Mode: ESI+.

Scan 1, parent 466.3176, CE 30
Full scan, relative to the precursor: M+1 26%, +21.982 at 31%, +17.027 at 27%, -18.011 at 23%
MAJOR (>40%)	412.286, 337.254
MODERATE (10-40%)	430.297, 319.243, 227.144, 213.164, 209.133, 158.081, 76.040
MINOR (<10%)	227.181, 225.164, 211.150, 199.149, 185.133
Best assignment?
Fragments: 412.286 C26H38NO3+, 337.254 C24H33O+. Level 2: glycocholic acid | C26H43NO6 | [M+H]+ | CC(CCC(=O)NCC(=O)O)C1CCC2C3C(O)CC4CC(O)CCC4(C)C3CC(O)C12C. Observed at 405 s.

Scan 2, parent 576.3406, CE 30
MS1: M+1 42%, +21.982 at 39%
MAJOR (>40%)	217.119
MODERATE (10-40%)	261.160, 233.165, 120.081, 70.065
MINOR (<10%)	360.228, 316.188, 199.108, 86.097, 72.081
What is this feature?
Assigned ions: 217.119 C9H17N2O4+, 70.065 C4H8N+. C29H46N5O7+; most likely C29H45N5O7 as [M+H]+. No structure assigned. Class: Polypeptides. Confidence 0.99. Observed at 400 s.

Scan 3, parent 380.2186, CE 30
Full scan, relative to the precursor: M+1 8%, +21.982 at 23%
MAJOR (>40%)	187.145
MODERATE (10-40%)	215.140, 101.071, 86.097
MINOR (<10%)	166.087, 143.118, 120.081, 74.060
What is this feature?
Fragment formulas: 215.140 C10H19N2O3+, 187.145 C9H19N2O2+. C19H30N3O5+; most likely C19H29N3O5 as [M+H]+. No structure assigned. Class: Polypeptides. Confidence 0.99. Observed at 405 s.
Chance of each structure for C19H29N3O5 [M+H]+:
- Thr-Ile-Phe, CCC(C)C(NC(=O)C(N)C(C)O)C(=O)NC(Cc1ccccc1)C(=O)O: 0.44
- Thr-Leu-Phe, CC(C)CC(NC(=O)C(N)C(C)O)C(=O)NC(Cc1ccccc1)C(=O)O: 0.07
- something else: 0.49

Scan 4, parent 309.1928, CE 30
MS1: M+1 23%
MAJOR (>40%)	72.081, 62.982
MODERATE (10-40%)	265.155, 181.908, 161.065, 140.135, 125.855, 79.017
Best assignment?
Unassigned. Observed at 408 s.

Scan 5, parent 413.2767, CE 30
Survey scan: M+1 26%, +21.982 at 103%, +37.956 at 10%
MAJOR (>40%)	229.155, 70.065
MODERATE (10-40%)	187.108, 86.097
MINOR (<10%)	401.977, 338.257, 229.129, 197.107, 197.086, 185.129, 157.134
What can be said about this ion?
Main product ions: 229.155 C11H21N2O3+, 187.108 C8H15N2O3+, 70.065 C4H8N+. C20H37N4O5+; most likely C20H36N4O5 as [M+H]+. No structure assigned. Confidence 0.96. Observed at 407 s.

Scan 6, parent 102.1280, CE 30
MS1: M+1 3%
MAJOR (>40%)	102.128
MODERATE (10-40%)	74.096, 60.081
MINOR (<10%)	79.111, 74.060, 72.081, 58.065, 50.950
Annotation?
Assigned ions: 74.096 C4H12N+, 60.081 C3H10N+. The ion is C6H16N+. Class: Organonitrogen compounds. Confidence 1.00. Observed at 403 s.

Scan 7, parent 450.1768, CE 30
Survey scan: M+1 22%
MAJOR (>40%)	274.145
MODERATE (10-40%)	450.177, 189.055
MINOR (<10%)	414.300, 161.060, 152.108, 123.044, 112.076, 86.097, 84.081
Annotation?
Peaks explained: 274.145 C16H20NO3+, 189.055 C11H9O3+. The ion is C22H28NO9+. Confidence 0.98. Observed at 407 s.

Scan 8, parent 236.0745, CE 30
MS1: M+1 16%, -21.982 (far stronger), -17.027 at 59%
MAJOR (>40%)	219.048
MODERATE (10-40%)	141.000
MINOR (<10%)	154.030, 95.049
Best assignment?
Main product ions: 219.048 C12H11O2S+, 141.000 C6H5O2S+, 95.049 C6H7O+. Diphenylsulfone, O=S(=O)(c1ccccc1)c1ccccc1; C12H10O2S, [M+NH4]+. No standard was run. Confidence 0.95. Observed at 408 s.
Chance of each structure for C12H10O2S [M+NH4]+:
- Diphenylsulfone, O=S(=O)(c1ccccc1)c1ccccc1: 0.95
- something else: 0.05

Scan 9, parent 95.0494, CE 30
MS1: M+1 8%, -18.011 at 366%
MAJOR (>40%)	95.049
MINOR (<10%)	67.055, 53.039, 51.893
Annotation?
Main product ions: 67.055 C5H7+, 53.039 C4H5+. The ion is C6H7O+. Confidence 0.95. Observed at 412 s.
Chance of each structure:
- 2-ethynylbut-3-enal, C#CC(C=C)C=O as [M+H]+: 0.07
- 5-Methylfurfuryl alcohol, Cc1ccc(CO)o1 as [M+H-H2O]+: 0.05
- something else: 0.88

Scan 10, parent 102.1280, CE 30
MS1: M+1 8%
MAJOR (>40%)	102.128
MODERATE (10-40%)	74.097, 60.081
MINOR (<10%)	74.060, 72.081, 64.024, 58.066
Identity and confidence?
Fragment formulas: 74.097 C4H12N+, 60.081 C3H10N+. The ion is C6H16N+. Class: Organonitrogen compounds. Confidence 1.00. Observed at 413 s.

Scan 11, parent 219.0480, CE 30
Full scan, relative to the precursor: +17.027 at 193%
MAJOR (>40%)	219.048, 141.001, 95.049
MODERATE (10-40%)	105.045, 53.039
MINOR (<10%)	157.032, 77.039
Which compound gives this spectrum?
The ion is C12H11O2S+. Confidence 1.00. Observed at 409 s.

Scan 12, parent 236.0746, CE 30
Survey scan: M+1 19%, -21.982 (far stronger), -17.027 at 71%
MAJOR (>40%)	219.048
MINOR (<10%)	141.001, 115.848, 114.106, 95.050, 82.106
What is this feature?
Fragments: 219.048 C12H11O2S+, 141.001 C6H5O2S+, 95.050 C6H7O+. Diphenylsulfone, O=S(=O)(c1ccccc1)c1ccccc1; C12H10O2S, [M+NH4]+. No standard was run. Class: Benzene and substituted derivatives. Confidence 0.94. Observed at 404 s.
Chance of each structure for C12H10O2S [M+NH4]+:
- Diphenylsulfone, O=S(=O)(c1ccccc1)c1ccccc1: 0.94
- something else: 0.06

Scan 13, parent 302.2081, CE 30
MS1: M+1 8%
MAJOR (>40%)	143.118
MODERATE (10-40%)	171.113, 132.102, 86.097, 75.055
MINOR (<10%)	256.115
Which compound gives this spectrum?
C14H28N3O4+; most likely C14H27N3O4 as [M+H]+. No structure assigned. Confidence 0.98. Observed at 412 s.
Chance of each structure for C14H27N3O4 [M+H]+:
- Gly-Ile-Ile, CCC(C)C(NC(=O)C(NC(=O)CN)C(C)CC)C(=O)O: 0.17
- Gly-Leu-Ile, CCC(C)C(NC(=O)C(CC(C)C)NC(=O)CN)C(=O)O: 0.05
- Gly-Ile-Leu, CCC(C)C(NC(=O)CN)C(=O)NC(CC(C)C)C(=O)O: 0.04
- something else: 0.74

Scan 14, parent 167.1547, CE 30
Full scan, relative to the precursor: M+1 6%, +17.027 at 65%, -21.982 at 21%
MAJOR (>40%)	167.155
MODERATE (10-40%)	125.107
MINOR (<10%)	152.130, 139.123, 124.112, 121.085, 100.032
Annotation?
Assigned ions: 139.123 C8H15N2+, 125.107 C7H13N2+, 124.112 C8H14N+. The ion is C10H19N2+. Confidence 1.00. Observed at 413 s.

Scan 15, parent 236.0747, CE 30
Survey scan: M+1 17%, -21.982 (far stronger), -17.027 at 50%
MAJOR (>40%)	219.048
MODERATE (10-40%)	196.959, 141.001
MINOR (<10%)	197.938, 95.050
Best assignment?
The ion is C12H14NO2S+. Confidence 0.92. Observed at 412 s.

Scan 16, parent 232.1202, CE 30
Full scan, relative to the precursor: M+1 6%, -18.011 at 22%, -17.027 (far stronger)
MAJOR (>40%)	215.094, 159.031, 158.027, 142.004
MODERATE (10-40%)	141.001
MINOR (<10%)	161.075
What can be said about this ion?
No annotation. Observed at 404 s.

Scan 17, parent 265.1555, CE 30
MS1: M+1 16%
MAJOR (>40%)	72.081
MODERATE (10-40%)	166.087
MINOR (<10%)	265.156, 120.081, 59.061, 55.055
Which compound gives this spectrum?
Peaks explained: 166.087 C9H12NO2+, 120.081 C8H10N+, 72.081 C4H10N+, 55.055 C4H7+. The ion is C14H21N2O3+. Class: Carboxylic acids and derivatives. Confidence 1.00. Observed at 409 s.

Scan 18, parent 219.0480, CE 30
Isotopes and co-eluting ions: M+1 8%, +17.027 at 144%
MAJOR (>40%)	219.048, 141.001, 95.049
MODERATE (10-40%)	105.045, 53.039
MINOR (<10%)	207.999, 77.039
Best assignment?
Fragment formulas: 141.001 C6H5O2S+, 95.049 C6H7O+, 53.039 C4H5+. The ion is C12H11O2S+. Class: Benzene and substituted derivatives. Confidence 1.00. Observed at 398 s.

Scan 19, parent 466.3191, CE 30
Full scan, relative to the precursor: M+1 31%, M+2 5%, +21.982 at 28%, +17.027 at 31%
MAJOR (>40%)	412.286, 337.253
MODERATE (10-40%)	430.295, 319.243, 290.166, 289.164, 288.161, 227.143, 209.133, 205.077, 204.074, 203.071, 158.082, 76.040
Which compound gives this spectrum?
Formula C26H43NO6, ion [M+H]+. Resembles glycocholic acid (CC(CCC(=O)NCC(=O)O)C1CCC2C3C(O)CC4CC(O)CCC4(C)C3CC(O)C12C) but not peak for peak; possibly an isomer. Observed at 401 s.

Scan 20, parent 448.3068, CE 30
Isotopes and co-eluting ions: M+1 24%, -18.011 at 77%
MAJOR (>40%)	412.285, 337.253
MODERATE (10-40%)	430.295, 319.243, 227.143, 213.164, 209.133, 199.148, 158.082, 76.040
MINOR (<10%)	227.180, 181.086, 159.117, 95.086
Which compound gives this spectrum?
Fragment formulas: 412.285 C26H38NO3+, 337.253 C24H33O+. The ion is C26H42NO5+. Class: Steroids and steroid derivatives. Confidence 1.00. Observed at 399 s.

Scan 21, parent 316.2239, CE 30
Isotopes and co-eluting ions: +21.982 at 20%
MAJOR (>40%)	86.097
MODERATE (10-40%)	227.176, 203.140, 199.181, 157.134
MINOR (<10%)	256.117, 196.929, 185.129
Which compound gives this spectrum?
Peaks explained: 199.181 C11H23N2O+, 86.097 C5H12N+. C15H30N3O4+; most likely C15H29N3O4 as [M+H]+. No structure assigned. Class: Polypeptides. Confidence 0.98. Observed at 405 s.
Chance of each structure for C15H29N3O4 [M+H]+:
- Ile-Ile-Ala, CCC(C)C(N)C(=O)NC(C(=O)NC(C)C(=O)O)C(C)CC: 0.09
- Leu-Leu-Ala, CC(C)CC(N)C(=O)NC(CC(C)C)C(=O)NC(C)C(=O)O: 0.06
- Ile-Leu-Ala, CCC(C)C(N)C(=O)NC(CC(C)C)C(=O)NC(C)C(=O)O: 0.06
- Leu-Ile-Ala, CCC(C)C(NC(=O)C(N)CC(C)C)C(=O)NC(C)C(=O)O: 0.05
- something else: 0.74

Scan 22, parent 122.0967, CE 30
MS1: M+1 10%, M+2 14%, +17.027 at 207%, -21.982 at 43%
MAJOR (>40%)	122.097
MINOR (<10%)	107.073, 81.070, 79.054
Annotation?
Fragment formulas: 81.070 C6H9+, 79.054 C6H7+. The ion is C8H12N+. Confidence 1.00. Observed at 406 s.

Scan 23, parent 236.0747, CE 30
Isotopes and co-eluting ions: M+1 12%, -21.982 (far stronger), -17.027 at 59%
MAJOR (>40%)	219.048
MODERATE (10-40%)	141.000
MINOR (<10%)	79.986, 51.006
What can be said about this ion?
Fragment formulas: 219.048 C12H11O2S+, 141.000 C6H5O2S+. The ion is C12H14NO2S+. Confidence 0.92. Observed at 401 s.

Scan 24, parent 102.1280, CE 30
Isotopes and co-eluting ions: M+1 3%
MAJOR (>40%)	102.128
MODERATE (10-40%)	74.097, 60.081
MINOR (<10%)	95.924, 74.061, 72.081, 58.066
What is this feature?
Peaks explained: 74.097 C4H12N+, 72.081 C4H10N+, 60.081 C3H10N+, 58.066 C3H8N+. The ion is C6H16N+. Class: Organonitrogen compounds. Confidence 1.00. Observed at 409 s.

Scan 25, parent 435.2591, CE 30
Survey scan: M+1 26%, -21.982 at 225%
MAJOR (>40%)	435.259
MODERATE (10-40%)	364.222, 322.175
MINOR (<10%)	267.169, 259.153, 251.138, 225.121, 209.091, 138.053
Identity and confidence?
Assigned ions: 364.222 C17H31N3NaO4+, 322.175 C14H25N3NaO4+, 267.169 C12H24N2NaO3+, 225.121 C9H18N2NaO3+, 209.091 C8H14N2NaO3+, 138.053 C5H9NNaO2+. C20H36N4NaO5+; most likely C20H36N4O5 as [M+Na]+. No structure assigned. Class: Polypeptides. Confidence 0.97. Observed at 400 s.

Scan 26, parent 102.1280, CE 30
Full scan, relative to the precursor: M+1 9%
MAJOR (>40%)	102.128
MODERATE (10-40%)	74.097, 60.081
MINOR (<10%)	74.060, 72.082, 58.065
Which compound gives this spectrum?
Peaks explained: 74.097 C4H12N+, 72.082 C4H10N+, 60.081 C3H10N+, 58.065 C3H8N+. The ion is C6H16N+. Class: Organonitrogen compounds. Confidence 1.00. Observed at 399 s.

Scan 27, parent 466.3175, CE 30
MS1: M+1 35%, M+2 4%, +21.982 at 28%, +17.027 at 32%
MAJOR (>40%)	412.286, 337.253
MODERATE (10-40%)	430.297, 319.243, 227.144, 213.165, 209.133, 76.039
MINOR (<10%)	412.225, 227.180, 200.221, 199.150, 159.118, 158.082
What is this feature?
Peaks explained: 412.286 C26H38NO3+, 337.253 C24H33O+. Putatively glycocholic acid (C26H43NO6, [M+H]+): CC(CCC(=O)NCC(=O)O)C1CCC2C3C(O)CC4CC(O)CCC4(C)C3CC(O)C12C. Class: Lipids and lipid-like molecules / Steroids and steroid derivatives. Observed at 408 s.

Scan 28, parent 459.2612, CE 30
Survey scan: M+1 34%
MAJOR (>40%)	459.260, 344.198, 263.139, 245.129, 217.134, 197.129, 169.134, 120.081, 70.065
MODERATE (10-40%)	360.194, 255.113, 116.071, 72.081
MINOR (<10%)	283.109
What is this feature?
Peaks explained: 263.139 C14H19N2O3+, 197.129 C10H17N2O2+, 120.081 C8H10N+, 70.065 C4H8N+. C24H35N4O5+; most likely C24H34N4O5 as [M+H]+. No structure assigned. Class: Polypeptides. Confidence 0.99. Observed at 409 s.
Chance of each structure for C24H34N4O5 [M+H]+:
- CC(C)C(N)C(=O)N1CCCC1C(=O)NC(Cc1ccccc1)C(=O)N1CCCC1C(=O)O (in silico): 0.18
- something else: 0.82

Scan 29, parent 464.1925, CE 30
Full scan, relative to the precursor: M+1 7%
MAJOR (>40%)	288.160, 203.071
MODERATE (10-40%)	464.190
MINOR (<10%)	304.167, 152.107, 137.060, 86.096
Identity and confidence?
C23H30NO9+; most likely C23H29NO9 as [M+H]+. No structure assigned. Class: Organooxygen compounds. Confidence 0.99. Observed at 404 s.
Chance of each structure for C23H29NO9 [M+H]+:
- COc1cc(C=CC=CC(=O)N2CCCCC2)ccc1OC1OC(C(=O)O)C(O)C(O)C1O (in silico): 0.21
- COc1ccc(C=CC=CC(=O)N2CCCCC2)cc1OC1OC(C(=O)O)C(O)C(O)C1O (in silico): 0.03
- something else: 0.76

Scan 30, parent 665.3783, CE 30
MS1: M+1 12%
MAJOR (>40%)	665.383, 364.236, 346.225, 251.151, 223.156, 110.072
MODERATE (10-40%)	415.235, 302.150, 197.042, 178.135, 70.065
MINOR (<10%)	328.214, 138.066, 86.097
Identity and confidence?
Peaks explained: 364.236 C18H30N5O3+, 346.225 C18H28N5O2+, 223.156 C11H19N4O+. C34H49N8O6+; most likely C34H48N8O6 as [M+H]+. No structure assigned. Class: Polypeptides. Confidence 0.99. Observed at 403 s.

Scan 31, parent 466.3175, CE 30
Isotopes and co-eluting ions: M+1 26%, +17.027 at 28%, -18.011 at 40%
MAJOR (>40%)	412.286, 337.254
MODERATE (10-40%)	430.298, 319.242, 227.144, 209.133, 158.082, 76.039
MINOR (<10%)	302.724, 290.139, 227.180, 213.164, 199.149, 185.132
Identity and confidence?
Assigned ions: 412.286 C26H38NO3+, 337.254 C24H33O+, 319.242 C24H31+. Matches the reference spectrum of glycocholic acid. Formula C26H43NO6, ion [M+H]+, structure CC(CCC(=O)NCC(=O)O)C1CCC2C3C(O)CC4CC(O)CCC4(C)C3CC(O)C12C. Observed at 412 s.

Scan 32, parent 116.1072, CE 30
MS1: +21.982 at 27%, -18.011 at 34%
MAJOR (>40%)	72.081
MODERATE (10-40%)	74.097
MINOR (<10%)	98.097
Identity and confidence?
Peaks explained: 98.097 C6H12N+, 74.097 C4H12N+, 72.081 C4H10N+. The ion is C6H14NO+. Confidence 1.00. Observed at 410 s.

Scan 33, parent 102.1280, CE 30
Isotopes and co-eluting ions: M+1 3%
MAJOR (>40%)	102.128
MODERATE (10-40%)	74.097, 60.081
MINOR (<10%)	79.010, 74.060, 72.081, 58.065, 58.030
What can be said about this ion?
Fragment formulas: 74.097 C4H12N+, 60.081 C3H10N+, 58.065 C3H8N+. The ion is C6H16N+. Confidence 1.00. Observed at 406 s.

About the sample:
Organism: Homo sapiens
MS platform: Thermo Q Exactive Plus Orbitrap
Study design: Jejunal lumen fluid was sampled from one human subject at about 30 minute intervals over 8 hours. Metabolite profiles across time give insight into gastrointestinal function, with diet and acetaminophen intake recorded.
Material: jejunum lumen supernatant
Method: HILIC, positive mode
Time: time point 3
Sample: factor: Time point 3
Study: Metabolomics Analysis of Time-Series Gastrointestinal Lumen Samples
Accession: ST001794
